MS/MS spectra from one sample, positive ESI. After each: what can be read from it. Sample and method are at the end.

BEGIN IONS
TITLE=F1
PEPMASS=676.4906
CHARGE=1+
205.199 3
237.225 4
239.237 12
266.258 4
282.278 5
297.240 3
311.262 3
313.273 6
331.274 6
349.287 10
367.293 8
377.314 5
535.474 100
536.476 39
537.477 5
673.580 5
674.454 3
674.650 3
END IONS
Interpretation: phosphatidylethanolamine; PE 31:1; C36H70NO8P; [M+H]+. tR 614 s.
Peaks:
  535.474 C34H63O4+
  349.287 C19H42O3P+
  313.273 C19H37O3+
  282.278 C18H36NO+
  239.237 C16H31O+

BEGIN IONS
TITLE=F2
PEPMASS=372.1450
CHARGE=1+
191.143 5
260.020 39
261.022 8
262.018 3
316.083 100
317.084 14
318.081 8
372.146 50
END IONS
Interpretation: C21H26NOS2+; most likely C21H25NOS2 as [M+H]+. No structure assigned. Estimated probability 0.93. tR 497 s.
Peaks:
  372.146 precursor
  316.083 C17H18NOS2+ loss of C4H8
  260.020 C13H10NOS2+
  191.143 C13H19O+
Possible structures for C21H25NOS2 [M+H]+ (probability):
  CC(C)(C)c1cc(Sc2nc3ccccc3s2)cc(C(C)(C)C)c1O (in silico): 0.19
  CC(C)(C)c1cc(Sc2nc3ccccc3s2)c(O)c(C(C)(C)C)c1 (in silico): 0.04
  other: 0.77

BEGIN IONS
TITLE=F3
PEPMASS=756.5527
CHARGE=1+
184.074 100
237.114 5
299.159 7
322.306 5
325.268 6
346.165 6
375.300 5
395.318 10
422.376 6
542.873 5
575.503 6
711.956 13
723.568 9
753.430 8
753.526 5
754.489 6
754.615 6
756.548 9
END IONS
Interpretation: phosphatidylcholine; PC 34:3; C42H78NO8P; [M+H]+. tR 535 s.
Peaks:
  756.548 precursor
  575.503 C37H67O4+
  422.376 C23H53NO3P+
  395.318 C27H41NO+•
  375.300 C21H44O3P+
  346.165 C19H24NO5+
  184.074 C5H15NO4P+

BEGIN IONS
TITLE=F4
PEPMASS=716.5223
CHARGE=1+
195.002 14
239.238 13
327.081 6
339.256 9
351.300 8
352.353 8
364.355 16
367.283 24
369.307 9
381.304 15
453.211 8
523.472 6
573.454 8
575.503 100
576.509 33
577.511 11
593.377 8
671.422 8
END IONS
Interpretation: Level 3: PE 34:2 | C39H74NO8P | [M+H]+. tR 556 s.
Peaks:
  575.503 C37H67O4+
  523.472 C33H63O4+
  381.304 C26H39NO+•
  367.283 C22H39O4+
  364.355 C24H46NO+
  351.300 C19H44O3P+
  239.238 C16H31O+

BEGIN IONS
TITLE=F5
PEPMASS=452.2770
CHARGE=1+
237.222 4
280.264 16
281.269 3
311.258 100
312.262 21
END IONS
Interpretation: Level 3: LPE 16:1 | C21H42NO7P | [M+H]+. tR 364 s.
Peaks:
  311.258 C19H35O3+
  280.264 C18H34NO+

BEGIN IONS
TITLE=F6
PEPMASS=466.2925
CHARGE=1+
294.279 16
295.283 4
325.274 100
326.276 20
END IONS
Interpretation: Fragments are those of a lysophosphatidylethanolamine. Mass fits LPE 17:1, C22H44NO7P, as [M+H]+. tR 385 s.
Peaks:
  325.274 C20H37O3+
  294.279 C19H36NO+

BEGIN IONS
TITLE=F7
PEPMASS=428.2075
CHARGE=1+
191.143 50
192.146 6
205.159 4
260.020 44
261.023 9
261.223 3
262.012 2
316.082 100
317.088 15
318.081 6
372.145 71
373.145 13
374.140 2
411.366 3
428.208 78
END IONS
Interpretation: C25H34NOS2+; most likely C25H33NOS2 as [M+H]+. No structure assigned. Estimated probability 0.96. tR 568 s.
Peaks:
  428.208 precursor
  372.145 C21H26NOS2+ loss of C4H8
  316.082 C17H18NOS2+
  260.020 C13H10NOS2+
  205.159 C14H21O+
  191.143 C13H19O+

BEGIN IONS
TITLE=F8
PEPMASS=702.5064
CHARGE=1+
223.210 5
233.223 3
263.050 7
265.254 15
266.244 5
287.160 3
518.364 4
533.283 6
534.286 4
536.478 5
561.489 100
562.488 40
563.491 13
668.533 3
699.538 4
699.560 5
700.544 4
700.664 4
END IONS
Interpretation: Fragments are those of a phosphatidylethanolamine. Mass fits PE 33:2, C38H72NO8P, as [M+H]+. tR 616 s.
Peaks:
  561.489 C36H65O4+
  536.478 C30H67NO4P+

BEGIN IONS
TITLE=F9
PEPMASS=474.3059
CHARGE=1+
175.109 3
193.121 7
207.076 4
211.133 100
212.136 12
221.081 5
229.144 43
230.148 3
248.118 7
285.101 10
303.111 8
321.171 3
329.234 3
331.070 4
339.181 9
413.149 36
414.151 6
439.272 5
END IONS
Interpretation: C24H44NO8+; most likely C24H40O8 as [M+NH4]+. No structure assigned. Estimated probability 0.98. tR 409 s.
Peaks:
  229.144 C12H21O4+
  221.081 C12H13O4+
  211.133 C12H19O3+

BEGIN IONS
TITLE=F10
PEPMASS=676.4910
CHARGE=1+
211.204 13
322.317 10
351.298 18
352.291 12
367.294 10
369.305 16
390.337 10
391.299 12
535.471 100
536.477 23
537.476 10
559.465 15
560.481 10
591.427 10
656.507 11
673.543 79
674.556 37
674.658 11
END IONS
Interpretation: Level 3: PE 31:1 | C36H70NO8P | [M+H]+. tR 650 s.
Peaks:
  560.481 C32H67NO4P+
  535.471 C34H63O4+
  391.299 C21H44O4P+
  390.337 C25H44NO2+

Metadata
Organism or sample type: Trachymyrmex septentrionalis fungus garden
MS platform: maXis
This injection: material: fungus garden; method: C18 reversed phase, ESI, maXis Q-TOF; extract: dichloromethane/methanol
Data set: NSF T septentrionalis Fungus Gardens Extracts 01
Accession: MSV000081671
